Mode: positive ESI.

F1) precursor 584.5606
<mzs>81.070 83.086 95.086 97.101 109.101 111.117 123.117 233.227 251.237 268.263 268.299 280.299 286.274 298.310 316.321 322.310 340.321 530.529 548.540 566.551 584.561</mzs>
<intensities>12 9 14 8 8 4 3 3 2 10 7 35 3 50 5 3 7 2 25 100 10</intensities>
C36H74NO4+; most likely C36H73NO4 as [M+H]+. No structure assigned. Class: Sphingolipids. (p = 0.99). RT 8.5 min.
Fragment ions: 81.070 = C6H9+; 83.086 = C6H11+; 95.086 = C7H11+; 97.101 = C7H13+; 109.101 = C8H13+; 268.263 = C17H34NO+; 268.299 = C18H38N+; 280.299 = C19H38N+; 298.310 = C19H40NO+; 316.321 = C19H42NO2+; 340.321 = C21H42NO2+; 548.540 = C36H70NO2+; 566.551 = C36H72NO3+; 584.561 = precursor

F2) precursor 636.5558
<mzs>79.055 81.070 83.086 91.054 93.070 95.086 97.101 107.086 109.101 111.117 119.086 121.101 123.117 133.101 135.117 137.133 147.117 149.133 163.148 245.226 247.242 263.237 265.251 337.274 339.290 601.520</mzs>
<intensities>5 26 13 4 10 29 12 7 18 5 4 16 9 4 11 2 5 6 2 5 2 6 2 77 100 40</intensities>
Fragments are those of a diacylglycerol. Mass fits DG 18:1_18:2, C39H70O5, as [M+NH4]+. RT 9.0 min.
Fragment ions: 79.055 = C6H7+; 81.070 = C6H9+; 83.086 = C6H11+; 93.070 = C7H9+; 95.086 = C7H11+; 97.101 = C7H13+; 107.086 = C8H11+; 109.101 = C8H13+; 111.117 = C8H15+; 121.101 = C9H13+; 123.117 = C9H15+; 135.117 = C10H15+; 147.117 = C11H15+; 149.133 = C11H17+; 245.226 = C18H29+; 263.237 = C18H31O+; 337.274 = C21H37O3+; 339.290 = C21H39O3+; 601.520 = C39H69O4+

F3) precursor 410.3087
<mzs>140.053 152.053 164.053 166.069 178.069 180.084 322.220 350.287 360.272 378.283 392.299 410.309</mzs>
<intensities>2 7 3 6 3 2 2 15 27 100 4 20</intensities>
C24H44NO2S+; most likely C24H43NO2S as [M+H]+. No structure assigned. (p = 0.84). RT 8.2 min.
Fragment ions: 152.053 = C8H10NS+; 166.069 = C9H12NS+; 350.287 = C22H40NS+; 360.272 = C23H38NS+; 378.283 = C23H40NOS+; 392.299 = C24H42NOS+; 410.309 = precursor

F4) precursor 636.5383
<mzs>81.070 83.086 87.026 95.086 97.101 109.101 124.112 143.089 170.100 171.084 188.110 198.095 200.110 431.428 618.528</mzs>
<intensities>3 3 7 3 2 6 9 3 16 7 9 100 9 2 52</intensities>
Ion C39H74NO3S+; neutral C39H73NO3S, RDBE 4; structure open. RT 9.5 min.
Fragment ions: 87.026 = C4H7S+; 109.101 = C8H13+; 124.112 = C8H14N+; 170.100 = C9H16NS+; 171.084 = C9H15OS+; 188.110 = C9H18NOS+; 198.095 = C10H16NOS+; 200.110 = C10H18NOS+; 618.528 = C39H72NO2S+

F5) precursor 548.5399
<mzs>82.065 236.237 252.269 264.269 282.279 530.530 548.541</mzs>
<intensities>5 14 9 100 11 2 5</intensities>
[M+H-H2O]+ of Cer 18:1;O2/18:0, C36H71NO3 (rule-based lipid annotation). RT 9.2 min.
Fragment ions: 82.065 = C5H8N+; 236.237 = C16H30N+; 252.269 = C17H34N+; 264.269 = C18H34N+; 282.279 = C18H36NO+; 548.541 = precursor

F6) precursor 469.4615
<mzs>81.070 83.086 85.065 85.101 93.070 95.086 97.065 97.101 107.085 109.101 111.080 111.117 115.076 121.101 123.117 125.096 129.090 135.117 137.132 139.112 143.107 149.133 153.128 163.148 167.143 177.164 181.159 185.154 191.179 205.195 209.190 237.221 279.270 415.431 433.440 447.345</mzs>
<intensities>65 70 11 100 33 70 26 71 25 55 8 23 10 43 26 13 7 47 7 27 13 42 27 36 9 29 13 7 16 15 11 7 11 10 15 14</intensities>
C30H61O3+; most likely C30H60O3 as [M+H]+. No structure assigned. (p = 0.71). RT 8.2 min.
Fragment ions: 81.070 = C6H9+; 83.086 = C6H11+; 85.065 = C5H9O+; 85.101 = C6H13+; 93.070 = C7H9+; 95.086 = C7H11+; 97.065 = C6H9O+; 97.101 = C7H13+; 107.085 = C8H11+; 109.101 = C8H13+; 111.080 = C7H11O+; 111.117 = C8H15+; 115.076 = C6H11O2+; 121.101 = C9H13+; 123.117 = C9H15+; 125.096 = C8H13O+; 129.090 = C7H13O2+; 135.117 = C10H15+; 137.132 = C10H17+; 139.112 = C9H15O+; 143.107 = C8H15O2+; 149.133 = C11H17+; 153.128 = C10H17O+; 163.148 = C12H19+; 167.143 = C11H19O+; 177.164 = C13H21+; 181.159 = C12H21O+; 185.154 = C11H21O2+; 191.179 = C14H23+; 205.195 = C15H25+; 209.190 = C14H25O+; 237.221 = C16H29O+; 415.431 = C30H55+; 433.440 = C30H57O+

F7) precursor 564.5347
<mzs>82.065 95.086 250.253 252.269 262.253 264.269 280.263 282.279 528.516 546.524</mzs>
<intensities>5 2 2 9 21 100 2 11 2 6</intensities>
Fragments are those of a ceramide. Mass fits Cer 18:1;O2/18:1, C36H69NO3, as [M+H]+. RT 8.5 min.
Fragment ions: 82.065 = C5H8N+; 252.269 = C17H34N+; 262.253 = C18H32N+; 264.269 = C18H34N+; 282.279 = C18H36NO+; 546.524 = C36H68NO2+

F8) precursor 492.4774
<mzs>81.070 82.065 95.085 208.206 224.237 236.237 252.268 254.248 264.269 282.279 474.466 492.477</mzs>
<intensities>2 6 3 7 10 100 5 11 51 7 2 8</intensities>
[M+H-H2O]+ of Cer 32:1;O2, C32H63NO3 (rule-based lipid annotation). RT 8.0 min.
Fragment ions: 82.065 = C5H8N+; 208.206 = C14H26N+; 224.237 = C15H30N+; 236.237 = C16H30N+; 252.268 = C17H34N+; 254.248 = C16H32NO+; 264.269 = C18H34N+; 282.279 = C18H36NO+; 492.477 = precursor

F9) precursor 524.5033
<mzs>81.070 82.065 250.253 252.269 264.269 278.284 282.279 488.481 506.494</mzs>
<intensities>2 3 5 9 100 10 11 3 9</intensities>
[M+H]+ of Cer 18:1;O2/15:0, C33H65NO3 (rule-based lipid annotation). RT 8.2 min.
Fragment ions: 250.253 = C17H32N+; 252.269 = C17H34N+; 264.269 = C18H34N+; 278.284 = C19H36N+; 282.279 = C18H36NO+; 506.494 = C33H64NO2+

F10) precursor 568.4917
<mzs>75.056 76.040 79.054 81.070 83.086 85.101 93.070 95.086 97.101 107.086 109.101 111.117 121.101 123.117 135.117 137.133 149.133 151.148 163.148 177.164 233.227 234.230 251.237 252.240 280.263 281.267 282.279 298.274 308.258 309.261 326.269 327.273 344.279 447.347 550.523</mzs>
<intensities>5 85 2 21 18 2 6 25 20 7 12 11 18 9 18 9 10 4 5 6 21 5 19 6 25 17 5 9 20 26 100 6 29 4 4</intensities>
C34H66NO5+; most likely C34H65NO5 as [M+H]+. No structure assigned. Class: Carboxylic acids and derivatives. (p = 0.98). RT 8.3 min.
Fragment ions: 76.040 = C2H6NO2+; 81.070 = C6H9+; 83.086 = C6H11+; 93.070 = C7H9+; 95.086 = C7H11+; 97.101 = C7H13+; 107.086 = C8H11+; 109.101 = C8H13+; 111.117 = C8H15+; 121.101 = C9H13+; 123.117 = C9H15+; 135.117 = C10H15+; 137.133 = C10H17+; 149.133 = C11H17+; 163.148 = C12H19+; 177.164 = C13H21+; 233.227 = C17H29+; 251.237 = C17H31O+; 280.263 = C18H34NO+; 282.279 = C18H36NO+; 298.274 = C18H36NO2+; 308.258 = C19H34NO2+; 326.269 = C19H36NO3+; 344.279 = C19H38NO4+
Structure candidates for C34H65NO5 [M+H]+, most likely first: CC(C)CCCCCCCCCCCC(=O)OC(CCCCCCCCCCCC(C)C)CC(=O)NCC(=O)O, p=0.48; none of these, p=0.52

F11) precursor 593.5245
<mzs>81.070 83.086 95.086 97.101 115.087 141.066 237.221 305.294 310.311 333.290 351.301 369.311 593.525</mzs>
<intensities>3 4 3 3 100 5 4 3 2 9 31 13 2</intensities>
The ion is best explained as C36H69N2O4+. RT 8.4 min.
Fragment ions: 115.087 = C5H11N2O+; 141.066 = C6H9N2O2+; 237.221 = C16H29O+; 333.290 = C21H37N2O+; 351.301 = C21H39N2O2+; 369.311 = C21H41N2O3+; 593.525 = precursor

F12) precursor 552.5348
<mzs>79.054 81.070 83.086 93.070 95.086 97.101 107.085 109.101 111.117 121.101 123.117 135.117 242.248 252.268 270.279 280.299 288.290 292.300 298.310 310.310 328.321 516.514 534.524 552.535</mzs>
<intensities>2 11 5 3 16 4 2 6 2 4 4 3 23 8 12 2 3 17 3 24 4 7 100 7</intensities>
Ion formula C35H70NO3+; adduct and structure open. Class: Sphingolipids. (p = 1.00). RT 8.4 min.
Fragment ions: 81.070 = C6H9+; 83.086 = C6H11+; 95.086 = C7H11+; 97.101 = C7H13+; 109.101 = C8H13+; 121.101 = C9H13+; 242.248 = C15H32NO+; 252.268 = C17H34N+; 270.279 = C17H36NO+; 292.300 = C20H38N+; 310.310 = C20H40NO+; 516.514 = C35H66NO+; 534.524 = C35H68NO2+; 552.535 = precursor

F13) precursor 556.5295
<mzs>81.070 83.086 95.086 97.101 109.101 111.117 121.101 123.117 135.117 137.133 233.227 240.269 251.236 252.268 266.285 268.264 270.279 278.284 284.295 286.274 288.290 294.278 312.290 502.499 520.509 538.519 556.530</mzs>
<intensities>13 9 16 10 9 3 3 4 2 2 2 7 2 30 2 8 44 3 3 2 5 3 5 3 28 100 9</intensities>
C34H70NO4+; most likely C34H69NO4 as [M+H]+. No structure assigned. Class: Sphingolipids. (p = 0.99). RT 8.0 min.
Fragment ions: 81.070 = C6H9+; 83.086 = C6H11+; 95.086 = C7H11+; 97.101 = C7H13+; 109.101 = C8H13+; 240.269 = C16H34N+; 252.268 = C17H34N+; 268.264 = C17H34NO+; 270.279 = C17H36NO+; 288.290 = C17H38NO2+; 312.290 = C19H38NO2+; 520.509 = C34H66NO2+; 538.519 = C34H68NO3+; 556.530 = precursor

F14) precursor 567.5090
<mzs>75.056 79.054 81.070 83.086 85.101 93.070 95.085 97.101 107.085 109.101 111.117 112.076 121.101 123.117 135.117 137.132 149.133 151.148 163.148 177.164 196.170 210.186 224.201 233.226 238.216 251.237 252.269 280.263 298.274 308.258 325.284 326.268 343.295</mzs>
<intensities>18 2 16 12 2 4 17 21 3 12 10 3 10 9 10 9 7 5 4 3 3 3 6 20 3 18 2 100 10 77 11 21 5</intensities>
C34H67N2O4+; most likely C34H66N2O4 as [M+H]+. No structure assigned. (p = 0.95). RT 8.3 min.
Fragment ions: 75.056 = C2H7N2O+; 81.070 = C6H9+; 83.086 = C6H11+; 95.085 = C7H11+; 97.101 = C7H13+; 109.101 = C8H13+; 111.117 = C8H15+; 121.101 = C9H13+; 123.117 = C9H15+; 135.117 = C10H15+; 137.132 = C10H17+; 149.133 = C11H17+; 151.148 = C11H19+; 163.148 = C12H19+; 224.201 = C14H26NO+; 233.226 = C17H29+; 251.237 = C17H31O+; 280.263 = C18H34NO+; 298.274 = C18H36NO2+; 308.258 = C19H34NO2+; 325.284 = C19H37N2O2+; 326.268 = C19H36NO3+; 343.295 = C19H39N2O3+
Structure candidates for C34H66N2O4 [M+H]+, most likely first: CC(C)CCCCCCCCCCCC(=O)OC(CCCCCCCCCCCC(C)C)CC(=O)NCC(N)=O (in silico), p=0.22; none of these, p=0.78

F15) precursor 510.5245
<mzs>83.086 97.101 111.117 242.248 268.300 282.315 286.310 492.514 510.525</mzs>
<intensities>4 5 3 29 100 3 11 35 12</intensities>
C33H68NO2+; most likely C33H67NO2 as [M+H]+. No structure assigned. (p = 0.99). RT 8.9 min.
Fragment ions: 83.086 = C6H11+; 97.101 = C7H13+; 242.248 = C15H32NO+; 268.300 = C18H38N+; 286.310 = C18H40NO+; 492.514 = C33H66NO+; 510.525 = precursor
Structure candidates for C33H67NO2 [M+H]+, most likely first: CCCCCCCCCCCCCCCC(O)C(C)NC(=O)CCCCCCCCCCCCCC (in silico), p=0.20; CCCCCCCCCCCCCCCCC(CO)NC(=O)CCCCCCCCCCCCCC (in silico), p=0.03; none of these, p=0.77

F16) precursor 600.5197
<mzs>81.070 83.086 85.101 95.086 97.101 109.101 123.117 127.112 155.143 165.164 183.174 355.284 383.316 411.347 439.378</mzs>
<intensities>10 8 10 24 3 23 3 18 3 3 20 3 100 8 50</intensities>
Level 3: TG 32:0 | C35H66O6 | [M+NH4]+. RT 9.1 min.
Fragment ions: 81.070 = C6H9+; 83.086 = C6H11+; 85.101 = C6H13+; 95.086 = C7H11+; 109.101 = C8H13+; 127.112 = C8H15O+; 183.174 = C12H23O+; 383.316 = C23H43O4+; 411.347 = C25H47O4+; 439.378 = C27H51O4+

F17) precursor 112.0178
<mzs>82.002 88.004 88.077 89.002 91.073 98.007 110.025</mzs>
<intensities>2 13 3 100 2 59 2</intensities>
No confident match or formula. RT 8.5 min.

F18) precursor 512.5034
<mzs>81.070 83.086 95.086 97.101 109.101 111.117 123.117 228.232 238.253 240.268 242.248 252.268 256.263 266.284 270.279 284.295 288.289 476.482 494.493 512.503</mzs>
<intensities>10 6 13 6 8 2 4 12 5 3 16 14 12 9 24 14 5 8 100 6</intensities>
C32H66NO3+; most likely C32H65NO3 as [M+H]+. No structure assigned. Class: Sphingolipids. (p = 0.94). RT 8.1 min.
Fragment ions: 81.070 = C6H9+; 83.086 = C6H11+; 95.086 = C7H11+; 97.101 = C7H13+; 109.101 = C8H13+; 228.232 = C14H30NO+; 238.253 = C16H32N+; 242.248 = C15H32NO+; 252.268 = C17H34N+; 256.263 = C16H34NO+; 266.284 = C18H36N+; 270.279 = C17H36NO+; 284.295 = C18H38NO+; 288.289 = C17H38NO2+; 476.482 = C32H62NO+; 494.493 = C32H64NO2+; 512.503 = precursor

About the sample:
Organism or sample type: Homo sapiens
Instrument: Q Exactive
This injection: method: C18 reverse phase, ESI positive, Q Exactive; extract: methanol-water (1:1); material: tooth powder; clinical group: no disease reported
Study: phase2 1000 teeth
Tags: Teeth, Stains
